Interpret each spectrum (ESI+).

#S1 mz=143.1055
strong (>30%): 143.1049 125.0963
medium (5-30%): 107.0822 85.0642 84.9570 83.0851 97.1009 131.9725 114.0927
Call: Likely formula C8H14O2 ([M+H]+, ion C8H15O2+). Class: Lactones. It comes off at 1.4 min.
Fragment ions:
- 143.1049 C8H15O2+ precursor
- 125.0963 C8H13O+ (H2O lost)
- 97.1009 C7H13+ (CH2O2 lost)
- 85.0642 C5H9O+ (C3H6O lost)
- 83.0851 C6H11+ (C2H4O2 lost)
Chance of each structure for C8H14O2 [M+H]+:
- 0.21 CCCC1CCCC(=O)O1
- 0.12 gamma-Octanolactone, CCCCC1CCC(=O)O1
- 0.67 not listed

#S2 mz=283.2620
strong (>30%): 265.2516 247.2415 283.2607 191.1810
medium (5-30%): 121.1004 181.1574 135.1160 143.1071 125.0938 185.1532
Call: Composition C18H35O2+; not identified further. It comes off at 7.8 min.
Fragment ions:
- 283.2607 C18H35O2+ precursor
- 265.2516 C18H33O+ (H2O lost)
- 247.2415 C18H31+ (2 H2O lost)
- 185.1532 C11H21O2+ (C7H14 lost)
- 181.1574 C12H21O+
- 143.1071 C8H15O2+
- 135.1160 C10H15+
- 121.1004 C9H13+

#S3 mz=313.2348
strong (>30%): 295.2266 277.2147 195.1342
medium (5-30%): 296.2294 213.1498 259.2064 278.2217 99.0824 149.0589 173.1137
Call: Composition C18H33O4+; not identified further. It comes off at 4.2 min.
Fragment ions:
- 295.2266 C18H31O3+ (H2O lost)
- 277.2147 C18H29O2+ (2 H2O lost)
- 259.2064 C18H27O+ (3 H2O lost)
- 213.1498 C12H21O3+
- 149.0589 C9H9O2+

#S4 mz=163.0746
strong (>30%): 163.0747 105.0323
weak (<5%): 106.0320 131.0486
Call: Composition C10H11O2+; not identified further. May be an in-source fragment. It comes off at 4.0 min.
Fragment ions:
- 163.0747 C10H11O2+ precursor
- 105.0323 C7H5O+ (C3H6O lost)

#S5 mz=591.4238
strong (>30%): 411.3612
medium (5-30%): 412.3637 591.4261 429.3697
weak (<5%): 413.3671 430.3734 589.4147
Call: Likely formula C35H58O7 ([M+H]+, ion C35H59O7+). It comes off at 7.2 min.
Fragment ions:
- 591.4261 C35H59O7+ precursor
- 429.3697 C29H49O2+
- 411.3612 C29H47O+
Chance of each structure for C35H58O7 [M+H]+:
- 0.47 CCC(CCC(C)C1CCC2C3C(=O)C=C4CC(OC5OC(CO)C(O)C(O)C5O)CCC4(C)C3CCC12C)C(C)C
- 0.53 not listed

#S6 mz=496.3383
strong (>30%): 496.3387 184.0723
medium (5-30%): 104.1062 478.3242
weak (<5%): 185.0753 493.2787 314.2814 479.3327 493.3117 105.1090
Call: Fragments are those of a lysophosphatidylcholine. Mass fits LPC 16:0, C24H50NO7P, as [M+H]+. Branching and the place of the chain on the backbone are not determined. It comes off at 5.9 min.
Fragment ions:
- 496.3387 C24H51NO7P+ precursor
- 184.0723 C5H15NO4P+
- 104.1062 C5H14NO+

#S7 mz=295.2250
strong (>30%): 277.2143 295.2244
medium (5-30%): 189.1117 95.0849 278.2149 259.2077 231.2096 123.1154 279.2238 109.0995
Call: Composition C18H31O3+; not identified further. It comes off at 5.3 min.
Fragment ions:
- 295.2244 C18H31O3+ precursor
- 277.2143 C18H29O2+ (H2O lost)
- 231.2096 C17H27+ (CH2O2 + H2O lost)
- 123.1154 C9H15+
- 95.0849 C7H11+

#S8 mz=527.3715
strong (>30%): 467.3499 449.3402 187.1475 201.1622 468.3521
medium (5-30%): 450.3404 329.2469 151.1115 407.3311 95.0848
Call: Composition C33H51O5+; not identified further. It comes off at 8.0 min.
Fragment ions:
- 467.3499 C31H47O3+ (C2H4O2 lost)
- 449.3402 C31H45O2+ (C2H6O3 lost)
- 407.3311 C29H43O+
- 329.2469 C22H33O2+
- 201.1622 C15H21+
- 187.1475 C14H19+
- 151.1115 C10H15O+
- 95.0848 C7H11+
Chance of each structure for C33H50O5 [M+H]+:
- 0.06 COC(=O)C12CCC3(C)C(=CCC4C5(C)CCC(=O)C(C)(C)C5CCC43C)C1CC(C)(C)C(OC(C)=O)C2
- 0.05 COC(=O)C12CCC(C)=C(C=CC34OC3(C)CCC3C(C)(C)C(OC(C)=O)CCC34C)C1CC(C)(C)CC2
- 0.89 not listed

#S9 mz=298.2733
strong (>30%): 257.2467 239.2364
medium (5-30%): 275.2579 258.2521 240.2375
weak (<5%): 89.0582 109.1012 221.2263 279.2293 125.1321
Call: Composition C18H36NO2+; not identified further. It comes off at 7.7 min.
Fragment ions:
- 257.2467 C16H33O2+ (C2H3N lost)
- 239.2364 C16H31O+ (C2H5NO lost)
- 109.1012 C8H13+

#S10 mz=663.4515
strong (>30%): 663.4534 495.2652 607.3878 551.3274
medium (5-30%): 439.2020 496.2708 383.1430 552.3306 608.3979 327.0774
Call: Level 2: Tris(2,4-di-tert-butylphenyl)phosphate | C42H63O4P | [M+H]+ | CC(C)(C)c1ccc(OP(=O)(Oc2ccc(C(C)(C)C)cc2C(C)(C)C)Oc2ccc(C(C)(C)C)cc2C(C)(C)C)c(C(C)(C)C)c1. Class: Organic acids and derivatives / Organic phosphoric acids and derivatives. It comes off at 9.2 min.
Fragment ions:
- 663.4534 C42H64O4P+ precursor
- 607.3878 C38H56O4P+ (C4H8 lost)
- 551.3274 C34H48O4P+
- 495.2652 C30H40O4P+
- 439.2020 C26H32O4P+
- 383.1430 C22H24O4P+

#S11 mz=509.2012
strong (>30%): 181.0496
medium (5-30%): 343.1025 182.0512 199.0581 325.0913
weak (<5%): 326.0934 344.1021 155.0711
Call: Likely formula C25H32O11 ([M+H]+, ion C25H33O11+). Class: Tannins. It comes off at 3.3 min.
Fragment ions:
- 343.1025 C15H19O9+
- 325.0913 C15H17O8+
- 199.0581 C9H11O5+
- 181.0496 C9H9O4+

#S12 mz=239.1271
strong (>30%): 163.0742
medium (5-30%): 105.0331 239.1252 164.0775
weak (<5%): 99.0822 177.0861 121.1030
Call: Likely formula C13H18O4 ([M+H]+, ion C13H19O4+). Class: Benzene and substituted derivatives. It comes off at 4.0 min.
Fragment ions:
- 239.1252 C13H19O4+ precursor
- 163.0742 C10H11O2+ (C3H8O2 lost)
- 105.0331 C7H5O+
Chance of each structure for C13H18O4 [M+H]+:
- 0.30 1-(2-hydroxypropoxy)propan-2-yl benzoate, CC(O)COCC(C)OC(=O)c1ccccc1
- 0.12 3-(3-hydroxypropoxy)propyl benzoate, O=C(OCCCOCCCO)c1ccccc1
- 0.06 2-(2-hydroxypropoxy)propyl benzoate, CC(O)COC(C)COC(=O)c1ccccc1
- 0.06 1-(1-hydroxypropan-2-yloxy)propan-2-yl benzoate, CC(CO)OCC(C)OC(=O)c1ccccc1
- 0.03 2-(1-hydroxypropan-2-yloxy)propyl benzoate, CC(CO)OC(C)COC(=O)c1ccccc1
- 0.43 not listed

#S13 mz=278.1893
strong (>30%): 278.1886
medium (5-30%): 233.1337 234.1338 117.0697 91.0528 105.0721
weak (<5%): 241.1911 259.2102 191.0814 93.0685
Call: Composition C20H24N+; not identified further. It comes off at 4.2 min.
Fragment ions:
- 278.1886 C20H24N+ precursor
- 233.1337 C18H17+ (C2H7N lost)
- 117.0697 C9H9+
- 93.0685 C7H9+
- 91.0528 C7H7+

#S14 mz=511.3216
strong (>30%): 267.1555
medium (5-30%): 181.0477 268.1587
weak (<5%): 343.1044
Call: Composition C26H48NaO8+; not identified further. It comes off at 3.0 min.
Fragment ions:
- 267.1555 C13H24NaO4+
- 181.0477 C7H10NaO4+

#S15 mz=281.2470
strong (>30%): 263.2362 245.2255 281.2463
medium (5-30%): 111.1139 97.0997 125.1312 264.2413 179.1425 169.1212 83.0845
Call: Composition C18H33O2+; not identified further. Class: Fatty Acyls. It comes off at 7.4 min.
Fragment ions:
- 281.2463 C18H33O2+ precursor
- 263.2362 C18H31O+ (H2O lost)
- 245.2255 C18H29+ (2 H2O lost)
- 179.1425 C12H19O+
- 169.1212 C10H17O2+
- 125.1312 C9H17+
- 97.0997 C7H13+
- 83.0845 C6H11+

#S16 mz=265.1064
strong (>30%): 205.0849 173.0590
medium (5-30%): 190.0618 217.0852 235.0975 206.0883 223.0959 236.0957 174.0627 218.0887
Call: Composition C14H17O5+; not identified further. It comes off at 3.6 min.
Fragment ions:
- 235.0975 C13H15O4+ (CH2O lost)
- 223.0959 C12H15O4+ (C2H2O lost)
- 217.0852 C13H13O3+ (CH4O2 lost)
- 205.0849 C12H13O3+ (C2H4O2 lost)
- 173.0590 C11H9O2+ (C3H8O3 lost)

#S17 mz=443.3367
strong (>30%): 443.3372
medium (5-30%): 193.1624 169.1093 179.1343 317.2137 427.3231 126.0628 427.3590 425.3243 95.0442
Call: Unassigned. It comes off at 7.0 min.

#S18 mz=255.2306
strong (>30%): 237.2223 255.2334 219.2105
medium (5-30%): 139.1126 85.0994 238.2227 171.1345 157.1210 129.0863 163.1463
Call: Composition C16H31O2+; not identified further. It comes off at 7.2 min.
Fragment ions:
- 255.2334 C16H31O2+ precursor
- 237.2223 C16H29O+ (H2O lost)
- 219.2105 C16H27+ (2 H2O lost)
- 157.1210 C9H17O2+ (C7H14 lost)
- 139.1126 C9H15O+

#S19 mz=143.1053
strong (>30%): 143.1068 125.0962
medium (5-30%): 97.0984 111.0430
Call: Likely formula C8H14O2 ([M+H]+, ion C8H15O2+). It comes off at 3.4 min.
Fragment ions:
- 143.1068 C8H15O2+ precursor
- 125.0962 C8H13O+ (H2O lost)

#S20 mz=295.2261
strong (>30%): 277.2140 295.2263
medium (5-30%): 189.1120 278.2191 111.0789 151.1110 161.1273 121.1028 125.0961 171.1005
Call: Likely formula C18H30O3 ([M+H]+, ion C18H31O3+). It comes off at 4.2 min.
Fragment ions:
- 295.2263 C18H31O3+ precursor
- 277.2140 C18H29O2+ (H2O lost)
- 171.1005 C9H15O3+
- 151.1110 C10H15O+
- 125.0961 C8H13O+
- 111.0789 C7H11O+

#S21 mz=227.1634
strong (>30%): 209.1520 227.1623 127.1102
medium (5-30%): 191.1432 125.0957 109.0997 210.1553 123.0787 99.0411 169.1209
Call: Composition C13H23O3+; not identified further. It comes off at 3.0 min.
Fragment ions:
- 227.1623 C13H23O3+ precursor
- 209.1520 C13H21O2+ (H2O lost)
- 191.1432 C13H19O+ (2 H2O lost)
- 169.1209 C10H17O2+ (C3H6O lost)
- 127.1102 C8H15O+
- 125.0957 C8H13O+
- 109.0997 C8H13+

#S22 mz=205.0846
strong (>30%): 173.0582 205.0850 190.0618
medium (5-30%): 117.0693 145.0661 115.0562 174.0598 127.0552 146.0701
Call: Composition C12H13O3+; not identified further. It comes off at 3.1 min.
Fragment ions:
- 205.0850 C12H13O3+ precursor
- 173.0582 C11H9O2+ (CH4O lost)
- 127.0552 C10H7+ (C2H6O3 lost)
- 117.0693 C9H9+ (C3H4O3 lost)

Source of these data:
Acquired on: maXis
Study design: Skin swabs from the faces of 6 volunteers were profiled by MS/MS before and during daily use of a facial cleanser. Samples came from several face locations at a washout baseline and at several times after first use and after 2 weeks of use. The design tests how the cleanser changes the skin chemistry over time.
Run type: blank
Data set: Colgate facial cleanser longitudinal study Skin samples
